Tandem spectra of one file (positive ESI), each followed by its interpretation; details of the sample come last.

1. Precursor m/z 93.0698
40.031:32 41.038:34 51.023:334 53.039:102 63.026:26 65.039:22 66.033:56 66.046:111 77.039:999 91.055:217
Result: Ion formula C7H9+; adduct and structure open. (p = 1.00).
Annotated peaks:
51.023 = C4H3+ (loss of C3H6)
53.039 = C4H5+ (loss of C3H4)
77.039 = C6H5+ (loss of CH4)

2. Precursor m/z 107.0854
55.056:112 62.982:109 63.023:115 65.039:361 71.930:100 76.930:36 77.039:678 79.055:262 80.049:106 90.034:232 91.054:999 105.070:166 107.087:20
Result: Ion formula C8H11+; adduct and structure open. (p = 1.00).
Annotated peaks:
63.023 = C5H3+ (loss of C3H8)
65.039 = C5H5+ (loss of C3H6)
77.039 = C6H5+ (loss of C2H6)
79.055 = C6H7+ (loss of C2H4)
91.054 = C7H7+ (loss of CH4)

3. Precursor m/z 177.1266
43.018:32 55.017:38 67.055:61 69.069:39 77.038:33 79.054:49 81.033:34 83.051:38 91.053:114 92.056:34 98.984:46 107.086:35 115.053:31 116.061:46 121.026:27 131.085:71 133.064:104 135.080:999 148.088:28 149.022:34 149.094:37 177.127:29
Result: Ion formula C12H17O+; adduct and structure open. (p = 0.98).
Annotated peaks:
67.055 = C5H7+
79.054 = C6H7+ (loss of C6H10O)
131.085 = C10H11+ (loss of C2H6O)
133.064 = C9H9O+ (loss of C3H8)
135.080 = C9H11O+ (loss of C3H6)
177.127 = C12H17O+ (precursor)

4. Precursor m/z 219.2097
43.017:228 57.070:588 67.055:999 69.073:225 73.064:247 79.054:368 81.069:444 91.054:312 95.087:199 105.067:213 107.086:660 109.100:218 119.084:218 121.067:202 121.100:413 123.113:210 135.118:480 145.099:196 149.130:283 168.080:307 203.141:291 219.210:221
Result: Ion formula C16H27+; adduct and structure open. (p = 0.97).
Annotated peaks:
57.070 = C4H9+
67.055 = C5H7+
79.054 = C6H7+
81.069 = C6H9+
91.054 = C7H7+
107.086 = C8H11+
109.100 = C8H13+
121.100 = C9H13+ (loss of C7H14)
219.210 = C16H27+ (precursor)

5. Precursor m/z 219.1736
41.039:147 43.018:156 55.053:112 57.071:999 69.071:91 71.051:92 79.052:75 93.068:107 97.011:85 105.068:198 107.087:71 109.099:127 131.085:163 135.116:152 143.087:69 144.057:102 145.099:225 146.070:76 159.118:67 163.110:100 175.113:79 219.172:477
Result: Ion formula C15H23O+; adduct and structure open. (p = 0.98).
Annotated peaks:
41.039 = C3H5+
43.018 = C2H3O+
55.053 = C4H7+
57.071 = C4H9+
69.071 = C5H9+
131.085 = C10H11+ (loss of C5H12O)
135.116 = C10H15+ (loss of C5H8O)
219.172 = C15H23O+ (precursor)

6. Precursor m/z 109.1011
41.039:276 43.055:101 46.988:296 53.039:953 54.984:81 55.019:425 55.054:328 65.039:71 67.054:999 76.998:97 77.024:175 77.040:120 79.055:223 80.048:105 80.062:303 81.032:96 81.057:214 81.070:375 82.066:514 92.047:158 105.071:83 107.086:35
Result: Ion formula C8H13+; adduct and structure open. (p = 0.93).
Annotated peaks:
41.039 = C3H5+ (loss of C5H8)
43.055 = C3H7+ (loss of C5H6)
53.039 = C4H5+ (loss of C4H8)
55.054 = C4H7+ (loss of C4H6)
65.039 = C5H5+ (loss of C3H8)
67.054 = C5H7+ (loss of C3H6)
79.055 = C6H7+ (loss of C2H6)
81.070 = C6H9+ (loss of C2H4)

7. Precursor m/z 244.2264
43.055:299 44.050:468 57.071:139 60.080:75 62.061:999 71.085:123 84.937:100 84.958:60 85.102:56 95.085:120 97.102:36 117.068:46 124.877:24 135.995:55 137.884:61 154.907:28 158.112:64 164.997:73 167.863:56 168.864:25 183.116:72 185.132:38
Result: N-acylethanolamine; NAE 12:0; C14H29NO2; [M+H]+. Branching and the place of the chain on the backbone are not determined.
Annotated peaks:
43.055 = C3H7+
44.050 = C2H6N+
62.061 = C2H8NO+
71.085 = C5H11+
85.102 = C6H13+
95.085 = C7H11+

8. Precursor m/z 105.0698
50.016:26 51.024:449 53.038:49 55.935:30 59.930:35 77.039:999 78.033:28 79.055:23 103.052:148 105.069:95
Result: Ion formula C8H9+; adduct and structure open. (p = 1.00).
Annotated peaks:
51.024 = C4H3+ (loss of C4H6)
53.038 = C4H5+ (loss of C4H4)
77.039 = C6H5+ (loss of C2H4)
105.069 = C8H9+ (precursor)

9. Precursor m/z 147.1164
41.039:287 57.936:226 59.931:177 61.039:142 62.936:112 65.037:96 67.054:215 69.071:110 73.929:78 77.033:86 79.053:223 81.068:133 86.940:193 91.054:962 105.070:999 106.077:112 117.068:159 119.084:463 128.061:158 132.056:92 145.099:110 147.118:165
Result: Ion formula C11H15+; adduct and structure open. May be an in-source fragment. (p = 0.92).
Annotated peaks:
41.039 = C3H5+
67.054 = C5H7+ (loss of C6H8)
79.053 = C6H7+ (loss of C5H8)
91.054 = C7H7+ (loss of C4H8)
105.070 = C8H9+ (loss of C3H6)
106.077 = C8H10+•
147.118 = C11H15+ (precursor)

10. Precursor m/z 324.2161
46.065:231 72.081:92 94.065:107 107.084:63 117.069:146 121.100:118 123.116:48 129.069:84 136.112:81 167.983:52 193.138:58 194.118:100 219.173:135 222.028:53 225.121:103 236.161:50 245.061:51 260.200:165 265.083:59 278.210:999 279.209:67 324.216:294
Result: Ion formula C18H30NO4+; adduct and structure open. (p = 0.99).
Annotated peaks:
46.065 = C2H8N+
72.081 = C4H10N+
94.065 = C6H8N+
117.069 = C9H9+
123.116 = C9H15+
129.069 = C10H9+
136.112 = C9H14N+
260.200 = C17H26NO+ (loss of CH2O2 + H2O)
278.210 = C17H28NO2+ (loss of CH2O2)
324.216 = C18H30NO4+ (precursor)

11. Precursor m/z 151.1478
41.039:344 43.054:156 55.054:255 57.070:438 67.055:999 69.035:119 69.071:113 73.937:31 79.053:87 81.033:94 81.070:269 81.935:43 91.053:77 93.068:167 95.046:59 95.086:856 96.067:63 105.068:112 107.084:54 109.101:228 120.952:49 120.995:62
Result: Ion formula C11H19+; adduct and structure open. (p = 0.99).
Annotated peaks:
41.039 = C3H5+
43.054 = C3H7+
55.054 = C4H7+ (loss of C7H12)
57.070 = C4H9+ (loss of C7H10)
67.055 = C5H7+ (loss of C6H12)
79.053 = C6H7+ (loss of C5H12)
81.070 = C6H9+ (loss of C5H10)
95.086 = C7H11+ (loss of C4H8)
109.101 = C8H13+ (loss of C3H6)

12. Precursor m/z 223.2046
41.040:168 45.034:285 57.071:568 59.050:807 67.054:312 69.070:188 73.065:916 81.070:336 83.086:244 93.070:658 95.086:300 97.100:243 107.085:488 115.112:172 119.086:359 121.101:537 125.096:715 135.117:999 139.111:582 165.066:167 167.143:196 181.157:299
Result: C15H27O+; most likely C15H26O as [M+H]+. No structure assigned. (p = 1.00).
Ranked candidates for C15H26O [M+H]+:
Bisabolol, CC(C)=CCCC(C)(O)C1CC=C(C)CC1, p=45%
nerolidol, C=CC(C)(O)CCC=C(C)CCC=C(C)C, p=11%
Cedrol, CC1CCC2C(C)(C)C3CC12CCC3(C)O, p=8%
6-(3-methoxybut-1-enyl)-1,4,5,5-tetramethylcyclohexene, COC(C)C=CC1C(C)=CCC(C)C1(C)C, p=7%
alpha-Eudesmol, CC1=CCCC2(C)CCC(C(C)(C)O)CC12, p=4%
something else, p=25%
Annotated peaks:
45.034 = C2H5O+
67.054 = C5H7+
69.070 = C5H9+
73.065 = C4H9O+
81.070 = C6H9+
93.070 = C7H9+
95.086 = C7H11+
107.085 = C8H11+
115.112 = C7H15O+
119.086 = C9H11+
121.101 = C9H13+
125.096 = C8H13O+ (loss of C7H14)
135.117 = C10H15+ (loss of C5H12O)
139.111 = C9H15O+ (loss of C6H12)
167.143 = C11H19O+ (loss of C4H8)

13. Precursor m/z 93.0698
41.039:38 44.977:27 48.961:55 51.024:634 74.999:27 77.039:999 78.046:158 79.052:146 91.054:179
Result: Ion formula C7H9+; adduct and structure open. (p = 1.00).
Annotated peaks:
51.024 = C4H3+ (loss of C3H6)
77.039 = C6H5+ (loss of CH4)
78.046 = C6H6+•

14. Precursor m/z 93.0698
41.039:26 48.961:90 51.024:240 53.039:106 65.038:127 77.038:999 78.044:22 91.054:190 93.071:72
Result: Ion formula C7H9+; adduct and structure open. (p = 1.00).
Annotated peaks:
51.024 = C4H3+ (loss of C3H6)
53.039 = C4H5+ (loss of C3H4)
65.038 = C5H5+ (loss of C2H4)
77.038 = C6H5+ (loss of CH4)

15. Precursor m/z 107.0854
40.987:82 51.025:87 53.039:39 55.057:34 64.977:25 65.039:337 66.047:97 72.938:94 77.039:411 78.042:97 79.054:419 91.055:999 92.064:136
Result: Ion formula C8H11+; adduct and structure open. (p = 1.00).
Annotated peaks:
65.039 = C5H5+ (loss of C3H6)
77.039 = C6H5+ (loss of C2H6)
79.054 = C6H7+ (loss of C2H4)
91.055 = C7H7+ (loss of CH4)

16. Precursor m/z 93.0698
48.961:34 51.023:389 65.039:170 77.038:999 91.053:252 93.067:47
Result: Ion formula C7H9+; adduct and structure open. (p = 1.00).
Annotated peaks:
51.023 = C4H3+ (loss of C3H6)
65.039 = C5H5+ (loss of C2H4)
77.038 = C6H5+ (loss of CH4)

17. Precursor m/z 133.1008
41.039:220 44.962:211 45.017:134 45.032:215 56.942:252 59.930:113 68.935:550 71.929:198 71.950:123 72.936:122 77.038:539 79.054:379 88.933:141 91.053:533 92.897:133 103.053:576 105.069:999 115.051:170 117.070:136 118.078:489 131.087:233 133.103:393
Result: Ion formula C10H13+; adduct and structure open. (p = 1.00).
Annotated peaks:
41.039 = C3H5+ (loss of C7H8)
77.038 = C6H5+ (loss of C4H8)
79.054 = C6H7+ (loss of C4H6)
91.053 = C7H7+ (loss of C3H6)
103.053 = C8H7+ (loss of C2H6)
105.069 = C8H9+ (loss of C2H4)
117.070 = C9H9+ (loss of CH4)
118.078 = C9H10+•

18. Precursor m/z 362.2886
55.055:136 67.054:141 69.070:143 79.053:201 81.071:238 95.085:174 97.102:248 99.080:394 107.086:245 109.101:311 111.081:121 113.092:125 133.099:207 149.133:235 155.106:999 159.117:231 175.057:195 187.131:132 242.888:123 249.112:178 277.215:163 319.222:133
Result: Ion formula C19H40NO5+; adduct and structure open. (p = 0.94).
Annotated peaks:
55.055 = C4H7+
67.054 = C5H7+
69.070 = C5H9+
95.085 = C7H11+
99.080 = C6H11O+
107.086 = C8H11+
109.101 = C8H13+
155.106 = C9H15O2+
159.117 = C12H15+
277.215 = C18H29O2+ (loss of CH11NO3)

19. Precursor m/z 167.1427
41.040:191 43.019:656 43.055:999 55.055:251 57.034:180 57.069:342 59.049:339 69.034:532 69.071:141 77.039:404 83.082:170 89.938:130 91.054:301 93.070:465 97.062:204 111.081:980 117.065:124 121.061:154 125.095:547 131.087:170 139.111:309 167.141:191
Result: Ion formula C11H19O+; adduct and structure open. (p = 0.94).
Ranked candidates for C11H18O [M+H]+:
5-propyloct-1-yn-4-one, C#CCC(=O)C(CCC)CCC, p=10%
Cyclopentanone, 3-methyl-2-(2-pentenyl)-, CCC=CCC1C(=O)CCC1C, p=4%
something else, p=86%
Annotated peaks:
43.019 = C2H3O+
43.055 = C3H7+
55.055 = C4H7+
57.034 = C3H5O+
57.069 = C4H9+
59.049 = C3H7O+
69.034 = C4H5O+ (loss of C7H14)
77.039 = C6H5+ (loss of C5H14O)
91.054 = C7H7+ (loss of C4H12O)
93.070 = C7H9+ (loss of C4H10O)
111.081 = C7H11O+ (loss of C4H8)
139.111 = C9H15O+ (loss of C2H4)
167.141 = C11H19O+ (precursor)

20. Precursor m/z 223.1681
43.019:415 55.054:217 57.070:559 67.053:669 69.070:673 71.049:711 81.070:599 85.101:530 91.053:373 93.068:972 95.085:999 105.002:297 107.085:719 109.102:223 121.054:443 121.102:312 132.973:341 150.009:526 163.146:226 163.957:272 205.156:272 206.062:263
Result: Ion formula C14H23O2+; adduct and structure open. (p = 1.00).
Ranked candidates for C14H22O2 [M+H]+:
Rishitin, C=C(C)C1CCC2=C(C1)C(C)C(O)C(O)C2, p=21%
CC12CCC3C(CC3(C)C)C(C)(C1)OC2=O, p=10%
5-[2-(4-methylcyclohex-3-en-1-yl)propyl]oxolan-2-one, CC1=CCC(C(C)CC2CCC(=O)O2)CC1, p=7%
something else, p=62%
Annotated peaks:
55.054 = C4H7+
57.070 = C4H9+
69.070 = C5H9+
71.049 = C4H7O+
81.070 = C6H9+
85.101 = C6H13+
91.053 = C7H7+
95.085 = C7H11+
107.085 = C8H11+
109.102 = C8H13+
121.102 = C9H13+

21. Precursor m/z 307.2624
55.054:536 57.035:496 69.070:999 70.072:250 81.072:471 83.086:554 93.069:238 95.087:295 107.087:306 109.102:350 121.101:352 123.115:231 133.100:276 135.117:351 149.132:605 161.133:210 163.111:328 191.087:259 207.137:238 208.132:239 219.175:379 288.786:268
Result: Ion formula C20H35O2+; adduct and structure open. (p = 0.99).
Annotated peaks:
55.054 = C4H7+
69.070 = C5H9+
83.086 = C6H11+
93.069 = C7H9+
109.102 = C8H13+
121.101 = C9H13+
135.117 = C10H15+
149.132 = C11H17+
161.133 = C12H17+
163.111 = C11H15O+
207.137 = C13H19O2+
219.175 = C15H23O+ (loss of C5H12O)

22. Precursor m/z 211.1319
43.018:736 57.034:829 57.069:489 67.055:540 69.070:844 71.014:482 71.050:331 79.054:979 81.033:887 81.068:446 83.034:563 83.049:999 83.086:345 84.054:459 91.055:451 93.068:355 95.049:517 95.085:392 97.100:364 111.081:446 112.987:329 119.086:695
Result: C12H19O3+; most likely C12H18O3 as [M+H]+. No structure assigned. (p = 0.91).
Annotated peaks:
43.018 = C2H3O+
57.034 = C3H5O+
57.069 = C4H9+
67.055 = C5H7+
69.070 = C5H9+
71.014 = C3H3O2+
71.050 = C4H7O+
79.054 = C6H7+
81.033 = C5H5O+
83.049 = C5H7O+
83.086 = C6H11+
91.055 = C7H7+
95.049 = C6H7O+
95.085 = C7H11+
111.081 = C7H11O+
119.086 = C9H11+ (loss of C3H8O3)

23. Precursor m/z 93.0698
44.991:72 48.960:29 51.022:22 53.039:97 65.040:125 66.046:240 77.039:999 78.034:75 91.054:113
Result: Ion formula C7H9+; adduct and structure open. (p = 1.00).
Annotated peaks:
53.039 = C4H5+ (loss of C3H4)
77.039 = C6H5+ (loss of CH4)

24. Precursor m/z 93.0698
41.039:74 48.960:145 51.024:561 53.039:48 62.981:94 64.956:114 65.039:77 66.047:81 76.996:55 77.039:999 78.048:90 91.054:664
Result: Ion formula C7H9+; adduct and structure open. (p = 1.00).
Annotated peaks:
41.039 = C3H5+ (loss of C4H4)
51.024 = C4H3+ (loss of C3H6)
53.039 = C4H5+ (loss of C3H4)
65.039 = C5H5+ (loss of C2H4)
77.039 = C6H5+ (loss of CH4)

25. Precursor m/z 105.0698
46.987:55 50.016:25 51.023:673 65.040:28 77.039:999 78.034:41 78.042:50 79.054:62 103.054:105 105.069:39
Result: Ion formula C8H9+; adduct and structure open. (p = 1.00).
Annotated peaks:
51.023 = C4H3+ (loss of C4H6)
77.039 = C6H5+ (loss of C2H4)
79.054 = C6H7+ (loss of C2H2)
105.069 = C8H9+ (precursor)

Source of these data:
Organism or sample type: Homo sapiens
Acquired on: 6545 Q-TOF LC/MS
Data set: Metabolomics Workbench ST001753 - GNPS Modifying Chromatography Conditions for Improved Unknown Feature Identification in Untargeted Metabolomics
Tags: GNPS
